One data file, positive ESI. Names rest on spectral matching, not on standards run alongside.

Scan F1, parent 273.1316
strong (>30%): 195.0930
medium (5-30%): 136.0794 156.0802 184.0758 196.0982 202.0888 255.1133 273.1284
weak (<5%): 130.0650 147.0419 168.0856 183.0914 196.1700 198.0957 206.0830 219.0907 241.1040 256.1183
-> Unknown. Retention time: 3.1 min.

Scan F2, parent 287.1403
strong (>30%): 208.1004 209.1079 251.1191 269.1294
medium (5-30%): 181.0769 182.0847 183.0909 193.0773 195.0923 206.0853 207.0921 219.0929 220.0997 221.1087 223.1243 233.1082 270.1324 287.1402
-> Ion C16H19N2O3+, likely [M+H]+ of C16H18N2O3; structure open. Likely class: Harmala alkaloids. Retention time: 3.2 min.
Fragment ions: 181.0769 C12H9N2+; 182.0847 C12H10N2+•; 193.0773 C13H9N2+; 195.0923 C13H11N2+; 206.0853 C14H10N2+•; 207.0921 C14H11N2+; 208.1004 C14H12N2+•; 209.1079 C14H13N2+; 219.0929 C15H11N2+; 221.1087 C15H13N2+; 223.1243 C15H15N2+; 233.1082 C16H13N2+; 251.1191 C16H15N2O+; 269.1294 C16H17N2O2+; 287.1402 precursor
Possible structures for C16H18N2O3 [M+H]+ (probability): 5-(9H-pyrido[3,4-b]indol-1-yl)pentane-1,2,5-triol, OCC(O)CCC(O)c1nccc2c1[nH]c1ccccc12 (in silico) 0.07; CC(C(O)CO)C(O)c1nccc2c1[nH]c1ccccc12 (in silico) 0.05; OCC(O)C(O)CCc1nccc2c1[nH]c1ccccc12 (in silico) 0.03; none of these 0.85

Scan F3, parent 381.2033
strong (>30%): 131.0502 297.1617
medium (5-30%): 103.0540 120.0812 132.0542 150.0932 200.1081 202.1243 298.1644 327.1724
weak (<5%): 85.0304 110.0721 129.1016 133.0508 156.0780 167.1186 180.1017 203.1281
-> Ion C19H29N2O6+, likely [M+H]+ of C19H28N2O6; structure open. Retention time: 3.2 min.
Fragment ions: 103.0540 C8H7+; 120.0812 C8H10N+; 131.0502 C9H7O+; 150.0932 C9H12NO+; 200.1081 C13H14NO+; 202.1243 C13H16NO+; 297.1617 C18H21N2O2+; 327.1724 C19H23N2O3+
Possible structures for C19H28N2O6 [M+H]+ (probability): O=C(C=Cc1ccccc1)NCCCCNCC(=O)C(O)C(O)C(O)CO (in silico) 0.19; none of these 0.81

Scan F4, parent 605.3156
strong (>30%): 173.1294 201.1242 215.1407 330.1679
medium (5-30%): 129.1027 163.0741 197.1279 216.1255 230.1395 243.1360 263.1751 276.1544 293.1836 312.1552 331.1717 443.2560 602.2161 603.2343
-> Ion C25H45N6O11+, likely [M+H]+ of C25H44N6O11; structure open. Likely class: Polypeptides. Retention time: 3.3 min.
Fragment ions: 129.1027 C6H13N2O+; 163.0741 C6H7N6+; 173.1294 C8H17N2O2+; 197.1279 C8H15N5O+•; 201.1242 C9H17N2O3+; 215.1407 C10H19N2O3+; 230.1395 C11H20NO4+; 293.1836 C11H25N4O5+; 330.1679 C14H24N3O6+

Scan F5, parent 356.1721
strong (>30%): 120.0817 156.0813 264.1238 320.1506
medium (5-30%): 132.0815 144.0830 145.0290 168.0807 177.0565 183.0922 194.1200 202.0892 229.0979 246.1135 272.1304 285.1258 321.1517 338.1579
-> Ion C17H26NO7+, likely [M+H]+ of C17H25NO7; structure open. Likely class: Carboxylic acids and derivatives. Retention time: 3.3 min.
Fragment ions: 120.0817 C8H10N+; 132.0815 C9H10N+; 145.0290 C9H5O2+; 156.0813 C11H10N+; 177.0565 C10H9O3+; 194.1200 C11H16NO2+; 246.1135 C14H16NO3+; 264.1238 C14H18NO4+; 272.1304 C16H18NO3+; 320.1506 C17H22NO5+
Possible structures for C17H25NO7 [M+H]+ (probability): CCOC(=O)C(Cc1ccccc1)NCC(=O)C(O)C(O)C(O)CO (in silico) 0.09; CCOC(=O)C(Cc1ccccc1)NCC1(O)OC(CO)C(O)C1O (in silico) 0.03; none of these 0.88

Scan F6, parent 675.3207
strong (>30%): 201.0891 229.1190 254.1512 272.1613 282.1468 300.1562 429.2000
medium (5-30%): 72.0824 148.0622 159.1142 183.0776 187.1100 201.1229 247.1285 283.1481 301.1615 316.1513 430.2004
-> Ion C28H47N6O13+, likely [M+H]+ of C28H46N6O13; structure open. Likely class: Carboxylic acids and derivatives. Retention time: 3.4 min.
Fragment ions: 159.1142 C7H15N2O2+; 183.0776 C8H11N2O3+; 187.1100 C8H15N2O3+; 229.1190 C10H17N2O4+; 254.1512 C12H20N3O3+; 272.1613 C12H22N3O4+; 282.1468 C13H20N3O4+; 316.1513 C13H22N3O6+
Possible structures for C28H46N6O13 [M+H]+ (probability): CC(=O)NC(C)C(=O)NC(CO)C(=O)NC(C(=O)NC(CCC(=O)O)C(=O)NC(C(=O)NC(CCC(=O)O)C(=O)O)C(C)C)C(C)C (in silico) 0.15; none of these 0.85

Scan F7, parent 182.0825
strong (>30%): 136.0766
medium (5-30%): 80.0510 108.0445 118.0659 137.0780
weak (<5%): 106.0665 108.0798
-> Ion C9H12NO3+, likely [M+H]+ of C9H11NO3; structure open. Retention time: 3.5 min.
Fragment ions: 108.0445 C6H6NO+; 118.0659 C8H8N+; 136.0766 C8H10NO+
Possible structures for C9H11NO3 [M+H]+ (probability): 4-(2-Formyl-1H-pyrrol-1-yl)butanoic acid, O=Cc1cccn1CCCC(=O)O 0.08; 4-(3-formylpyrrol-1-yl)butanoic acid, O=Cc1ccn(CCCC(=O)O)c1 0.03; none of these 0.89

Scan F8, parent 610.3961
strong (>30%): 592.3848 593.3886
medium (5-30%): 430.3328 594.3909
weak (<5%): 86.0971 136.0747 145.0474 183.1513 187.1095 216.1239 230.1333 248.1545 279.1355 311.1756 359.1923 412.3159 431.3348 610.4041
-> Ion C33H56NO9+, likely [M+H]+ of C33H55NO9; structure open. Likely class: Steroids and steroid derivatives. Retention time: 3.6 min.
Fragment ions: 430.3328 C27H44NO3+; 592.3848 C33H54NO8+; 610.4041 precursor

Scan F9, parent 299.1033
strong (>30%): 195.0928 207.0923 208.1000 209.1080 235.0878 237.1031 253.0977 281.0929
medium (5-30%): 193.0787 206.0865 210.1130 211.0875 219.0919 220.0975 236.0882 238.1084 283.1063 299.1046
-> Ion C16H15N2O4+, likely [M+H]+ of C16H14N2O4; structure open. Retention time: 3.6 min.
Fragment ions: 195.0928 C13H11N2+; 207.0923 C14H11N2+; 208.1000 C14H12N2+•; 209.1080 C14H13N2+; 211.0875 C13H11N2O+; 219.0919 C15H11N2+; 235.0878 C15H11N2O+; 237.1031 C15H13N2O+; 253.0977 C15H13N2O2+; 281.0929 C16H13N2O3+; 299.1046 precursor

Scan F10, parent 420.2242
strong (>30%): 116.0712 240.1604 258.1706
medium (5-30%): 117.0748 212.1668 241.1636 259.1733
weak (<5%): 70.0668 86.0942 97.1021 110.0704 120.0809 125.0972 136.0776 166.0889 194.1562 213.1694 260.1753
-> Ion C19H34NO9+, likely [M+H]+ of C19H33NO9; structure open. Likely class: Fatty Acyls. Retention time: 3.7 min.
Fragment ions: 97.1021 C7H13+; 116.0712 C5H10NO2+; 125.0972 C8H13O+; 212.1668 C12H22NO2+; 240.1604 C13H22NO3+; 258.1706 C13H24NO4+

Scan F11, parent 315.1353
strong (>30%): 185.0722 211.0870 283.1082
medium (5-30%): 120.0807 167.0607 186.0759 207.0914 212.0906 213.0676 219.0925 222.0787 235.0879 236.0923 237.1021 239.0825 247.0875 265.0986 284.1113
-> Ion C17H19N2O4+, likely [M+H]+ of C17H18N2O4; structure open. Likely class: Harmala alkaloids. Retention time: 3.7 min.
Fragment ions: 120.0807 C8H10N+; 167.0607 C11H7N2+; 185.0722 C11H9N2O+; 211.0870 C13H11N2O+; 213.0676 C12H9N2O2+; 219.0925 C15H11N2+; 222.0787 C11H12NO4+; 235.0879 C15H11N2O+; 239.0825 C14H11N2O2+; 247.0875 C16H11N2O+; 265.0986 C16H13N2O2+; 283.1082 C16H15N2O3+
Possible structures for C17H18N2O4 [M+H]+ (probability): COC(CC(=O)c1nccc2c1[nH]c1ccccc12)C(O)CO (in silico) 0.13; none of these 0.87

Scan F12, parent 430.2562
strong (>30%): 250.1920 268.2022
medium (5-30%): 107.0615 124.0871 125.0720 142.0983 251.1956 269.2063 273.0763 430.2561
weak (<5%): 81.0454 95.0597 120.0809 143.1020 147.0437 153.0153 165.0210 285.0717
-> Ion C20H36N3O7+, likely [M+H]+ of C20H35N3O7; structure open. Likely class: Fatty Acyls. Retention time: 3.7 min.
Fragment ions: 107.0615 C6H7N2+; 124.0871 C6H10N3+; 125.0720 C6H9N2O+; 142.0983 C6H12N3O+; 250.1920 C14H24N3O+; 268.2022 C14H26N3O2+; 430.2561 precursor
Possible structures for C20H35N3O7 [M+H]+ (probability): CCCCCCCC(=O)NC(COC1OC(CO)C(O)C(O)C1O)Cc1cnc[nH]1 (in silico) 0.22; none of these 0.78

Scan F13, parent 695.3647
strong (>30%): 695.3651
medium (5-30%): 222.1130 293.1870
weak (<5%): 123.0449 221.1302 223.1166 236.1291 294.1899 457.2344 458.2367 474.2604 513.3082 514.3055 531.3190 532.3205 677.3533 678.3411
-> Ion C37H51N4O9+, likely [M+H]+ of C37H50N4O9; structure open. Likely class: Phenols. Retention time: 3.7 min.
Fragment ions: 221.1302 C12H17N2O2+; 222.1130 C12H16NO3+; 293.1870 C16H25N2O3+; 695.3651 precursor
Possible structures for C37H50N4O9 [M+H]+ (probability): NCCCN(CCCCN(CCCNC(=O)CCc1ccc(O)c(O)c1)C(=O)CCc1ccc(O)c(O)c1)C(=O)CCc1ccc(O)c(O)c1 0.19; O=C(CCc1ccc(O)c(O)c1)NCCCNCCCCN(CCCNC(=O)CCc1ccc(O)c(O)c1)C(=O)CCc1ccc(O)c(O)c1 (in silico) 0.19; none of these 0.62

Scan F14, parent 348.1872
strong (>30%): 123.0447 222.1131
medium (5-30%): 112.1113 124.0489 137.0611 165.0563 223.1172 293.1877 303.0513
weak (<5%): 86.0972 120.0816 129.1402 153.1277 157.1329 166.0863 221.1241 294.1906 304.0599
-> No annotation. Retention time: 3.7 min.

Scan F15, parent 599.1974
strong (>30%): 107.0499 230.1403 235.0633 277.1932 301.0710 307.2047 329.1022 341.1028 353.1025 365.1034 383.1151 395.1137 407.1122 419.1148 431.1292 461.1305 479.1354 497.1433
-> Unassigned. Retention time: 3.8 min.

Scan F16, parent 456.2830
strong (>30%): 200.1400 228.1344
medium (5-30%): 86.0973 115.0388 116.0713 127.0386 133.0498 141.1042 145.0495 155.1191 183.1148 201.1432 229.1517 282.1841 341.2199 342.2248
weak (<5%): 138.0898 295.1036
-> Ion C21H38N5O6+, likely [M+H]+ of C21H37N5O6; structure open. Retention time: 3.9 min.
Fragment ions: 86.0973 C5H12N+; 116.0713 C5H10NO2+; 133.0498 C5H9O4+; 155.1191 C8H15N2O+; 183.1148 C9H15N2O2+; 200.1400 C9H18N3O2+; 282.1841 C14H24N3O3+; 341.2199 C16H29N4O4+
Possible structures for C21H37N5O6 [M+H]+ (probability): CC(C)CC(NC(=O)C(N)CC(N)=O)C(=O)NC(CC(C)C)C(=O)N1CCCC1C(=O)O (in silico) 0.05; CCC(C)C(NC(=O)C(N)CC(N)=O)C(=O)NC(CC(C)C)C(=O)N1CCCC1C(=O)O (in silico) 0.04; CCC(C)C(NC(=O)C(CC(C)C)NC(=O)C(N)CC(N)=O)C(=O)N1CCCC1C(=O)O (in silico) 0.03; none of these 0.88

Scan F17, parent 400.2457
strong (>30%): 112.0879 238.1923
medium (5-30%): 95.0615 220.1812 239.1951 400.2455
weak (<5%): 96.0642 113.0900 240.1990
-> Ion C19H34N3O6+, likely [M+H]+ of C19H33N3O6; structure open. Retention time: 3.9 min.
Fragment ions: 95.0615 C5H7N2+; 112.0879 C5H10N3+; 220.1812 C13H22N3+; 238.1923 C13H24N3O+; 400.2455 precursor
Possible structures for C19H33N3O6 [M+H]+ (probability): CCCCCCCC(=O)NCCc1cncn1C1OC(CO)C(O)C(O)C1O (in silico) 0.18; none of these 0.82

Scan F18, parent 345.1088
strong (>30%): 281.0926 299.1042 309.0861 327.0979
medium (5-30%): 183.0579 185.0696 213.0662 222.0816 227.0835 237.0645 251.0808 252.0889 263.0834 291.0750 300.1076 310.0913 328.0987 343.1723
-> Ion C17H17N2O6+, likely [M+H]+ of C17H16N2O6; structure open. Likely class: Harmala alkaloids. Retention time: 4.0 min.
Fragment ions: 185.0696 C8H11NO4+•; 213.0662 C12H9N2O2+; 227.0835 C13H11N2O2+; 237.0645 C11H11NO5+•; 251.0808 C12H13NO5+•; 252.0889 C12H14NO5+; 263.0834 C16H11N2O2+; 281.0926 C16H13N2O3+; 291.0750 C14H13NO6+•; 299.1042 C16H15N2O4+; 327.0979 C17H15N2O5+

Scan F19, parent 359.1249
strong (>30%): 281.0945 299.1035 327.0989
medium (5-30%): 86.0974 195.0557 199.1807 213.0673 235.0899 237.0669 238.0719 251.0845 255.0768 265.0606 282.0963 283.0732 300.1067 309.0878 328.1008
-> Ion C18H19N2O6+, likely [M+H]+ of C18H18N2O6; structure open. Retention time: 4.1 min.
Fragment ions: 86.0974 C5H12N+; 195.0557 C12H7N2O+; 213.0673 C12H9N2O2+; 237.0669 C14H9N2O2+; 238.0719 C11H12NO5+; 251.0845 C15H11N2O2+; 255.0768 C14H11N2O3+; 281.0945 C16H13N2O3+; 283.0732 C15H11N2O4+; 299.1035 C16H15N2O4+; 309.0878 C17H13N2O4+; 327.0989 C17H15N2O5+

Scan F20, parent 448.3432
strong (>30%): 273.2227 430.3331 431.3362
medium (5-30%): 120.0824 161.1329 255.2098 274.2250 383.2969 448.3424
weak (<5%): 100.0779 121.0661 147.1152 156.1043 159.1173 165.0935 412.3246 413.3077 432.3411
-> Composition C27H46NO4+; not identified further. Likely class: Steroids and steroid derivatives. Retention time: 4.1 min.
Fragment ions: 120.0824 C8H10N+; 161.1329 C12H17+; 273.2227 C19H29O+; 383.2969 C26H39O2+; 430.3331 C27H44NO3+; 448.3424 precursor

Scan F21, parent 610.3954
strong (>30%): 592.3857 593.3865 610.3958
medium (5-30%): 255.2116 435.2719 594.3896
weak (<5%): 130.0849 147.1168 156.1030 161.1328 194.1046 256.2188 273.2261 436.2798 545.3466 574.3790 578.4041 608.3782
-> Ion C33H56NO9+, likely [M+H]+ of C33H55NO9; structure open. Likely class: Steroids and steroid derivatives. Retention time: 4.1 min.
Fragment ions: 161.1328 C12H17+; 194.1046 C7H16NO5+; 255.2116 C19H27+; 574.3790 C33H52NO7+; 592.3857 C33H54NO8+; 610.3958 precursor
Possible structures for C33H55NO9 [M+H]+ (probability): CC1C2C(CC3C4CCC5CC(OC6OC(CO)C(O)C(O)C6O)CCC5(C)C4CCC32C)OC12NCC(CO)CC2O (in silico) 0.18; none of these 0.82

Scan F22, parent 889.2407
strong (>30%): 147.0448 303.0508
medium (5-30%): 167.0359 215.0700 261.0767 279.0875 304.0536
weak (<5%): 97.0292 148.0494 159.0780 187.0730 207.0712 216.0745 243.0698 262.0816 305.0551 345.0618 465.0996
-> Composition C41H45O22+; not identified further. Likely class: Flavonoids. Retention time: 4.2 min.
Fragment ions: 97.0292 C5H5O2+; 147.0448 C9H7O2+; 167.0359 C8H7O4+; 261.0767 C14H13O5+; 279.0875 C14H15O6+; 303.0508 C15H11O7+; 465.0996 C28H17O7+

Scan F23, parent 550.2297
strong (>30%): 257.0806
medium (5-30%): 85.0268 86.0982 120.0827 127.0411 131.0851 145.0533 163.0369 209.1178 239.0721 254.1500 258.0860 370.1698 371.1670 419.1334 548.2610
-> Unassigned. Retention time: 4.3 min.

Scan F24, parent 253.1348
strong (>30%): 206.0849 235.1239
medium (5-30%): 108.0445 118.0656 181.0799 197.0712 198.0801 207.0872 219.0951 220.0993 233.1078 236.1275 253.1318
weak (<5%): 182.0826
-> Ion C16H17N2O+, likely [M+H]+ of C16H16N2O; structure open. Retention time: 4.3 min.
Fragment ions: 108.0445 C6H6NO+; 118.0656 C8H8N+; 197.0712 C12H9N2O+; 198.0801 C12H10N2O+•; 206.0849 C14H10N2+•; 235.1239 C16H15N2+

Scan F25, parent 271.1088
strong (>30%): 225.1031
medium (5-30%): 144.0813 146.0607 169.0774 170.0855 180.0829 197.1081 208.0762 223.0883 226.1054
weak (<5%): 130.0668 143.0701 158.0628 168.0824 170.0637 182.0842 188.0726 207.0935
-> Ion C15H15N2O3+, likely [M+H]+ of C15H14N2O3; structure open. Likely class: Indoles and derivatives. Retention time: 4.4 min.
Fragment ions: 130.0668 C9H8N+; 144.0813 C10H10N+; 146.0607 C9H8NO+; 168.0824 C12H10N+; 169.0774 C11H9N2+; 180.0829 C13H10N+; 197.1081 C13H13N2+; 207.0935 C14H11N2+; 208.0762 C14H10NO+; 223.0883 C14H11N2O+; 225.1031 C14H13N2O+
Possible structures for C15H14N2O3 [M+H]+ (probability): Cuscutamine, O=C(O)C1Cc2c([nH]c3ccccc23)C2CCC(=O)N12 0.33; O=C(O)C1c2[nH]c3ccccc3c2C2CCCN1C2=O 0.06; none of these 0.61

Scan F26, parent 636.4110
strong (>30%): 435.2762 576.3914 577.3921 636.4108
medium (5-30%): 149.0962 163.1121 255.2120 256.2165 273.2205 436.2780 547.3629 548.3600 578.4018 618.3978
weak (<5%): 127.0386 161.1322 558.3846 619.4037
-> Ion C35H58NO9+, likely [M+H]+ of C35H57NO9; structure open. Likely class: Steroids and steroid derivatives. Retention time: 4.5 min.
Fragment ions: 149.0962 C10H13O+; 163.1121 C11H15O+; 255.2120 C19H27+; 435.2762 C25H39O6+; 548.3600 C31H50NO7+; 558.3846 C33H52NO6+; 576.3914 C33H54NO7+; 636.4108 precursor
Possible structures for C35H57NO9 [M+H]+ (probability): CC(=O)OC1CC(C)CNC12OC1CC3C4CCC5CC(OC6OC(CO)C(O)C(O)C6O)CCC5(C)C4CCC3(C)C1C2C (in silico) 0.19; none of these 0.81

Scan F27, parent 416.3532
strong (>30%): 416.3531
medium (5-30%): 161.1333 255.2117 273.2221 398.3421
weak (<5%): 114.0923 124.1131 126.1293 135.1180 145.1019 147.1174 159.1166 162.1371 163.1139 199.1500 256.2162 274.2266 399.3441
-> C27H45NO2, seen as [M+H]+. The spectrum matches Tomatidine, CC1CCC2(NC1)OC1CC3C4CCC5CC(O)CCC5(C)C4CCC3(C)C1C2C (MSI level 2). Class: Lipids and lipid-like molecules / Steroids and steroid derivatives. Retention time: 4.5 min.
Fragment ions: 114.0923 C6H12NO+; 124.1131 C8H14N+; 126.1293 C8H16N+; 135.1180 C10H15+; 145.1019 C11H13+; 147.1174 C11H15+; 161.1333 C12H17+; 255.2117 C19H27+; 273.2221 C19H29O+; 398.3421 C27H44NO+; 416.3531 precursor

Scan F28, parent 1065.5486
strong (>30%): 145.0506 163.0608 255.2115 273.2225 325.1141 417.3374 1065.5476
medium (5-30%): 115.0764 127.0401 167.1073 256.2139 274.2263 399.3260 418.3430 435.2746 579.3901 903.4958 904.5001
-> Composition C51H85O23+; not identified further. Likely class: Steroids and steroid derivatives. Retention time: 4.5 min.
Fragment ions: 115.0764 C6H11O2+; 127.0401 C6H7O3+; 145.0506 C6H9O4+; 163.0608 C6H11O5+; 167.1073 C10H15O2+; 255.2115 C19H27+; 273.2225 C19H29O+; 325.1141 C12H21O10+; 399.3260 C27H43O2+; 417.3374 C27H45O3+; 435.2746 C25H39O6+; 903.4958 C45H75O18+; 1065.5476 precursor

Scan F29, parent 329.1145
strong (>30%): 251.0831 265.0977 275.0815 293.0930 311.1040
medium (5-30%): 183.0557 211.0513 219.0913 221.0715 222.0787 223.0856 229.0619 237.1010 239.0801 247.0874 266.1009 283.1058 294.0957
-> Ion C17H17N2O5+, likely [M+H]+ of C17H16N2O5; structure open. Likely class: Harmala alkaloids. Retention time: 4.6 min.
Fragment ions: 183.0557 C11H7N2O+; 211.0513 C12H7N2O2+; 219.0913 C12H13NO3+•; 221.0715 C14H9N2O+; 222.0787 C11H12NO4+; 223.0856 C11H13NO4+•; 229.0619 C12H9N2O3+; 239.0801 C11H13NO5+•; 247.0874 C16H11N2O+; 251.0831 C15H11N2O2+; 265.0977 C16H13N2O2+; 275.0815 C14H13NO5+•; 293.0930 C17H13N2O3+; 311.1040 C17H15N2O4+
Possible structures for C17H16N2O5 [M+H]+ (probability): O=C(O)c1cc2c([nH]c3ccccc32)c(C(=O)CCC(O)CO)n1 (in silico) 0.17; none of these 0.83

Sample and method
Source given for the study: food metagenome
Instrument: maXis
Study design: A large collection of diverse food and beverage samples analysed by untargeted LC-MS/MS under the Global FoodOmics protocol. The data are used to build a food chemical inventory and molecular family trees (Qemistree). There is no experimental intervention.
Material: tomato paste
Method: dilution 1x
Project: GFOP - subsets - Qemistree
Keywords: food, global foodomics
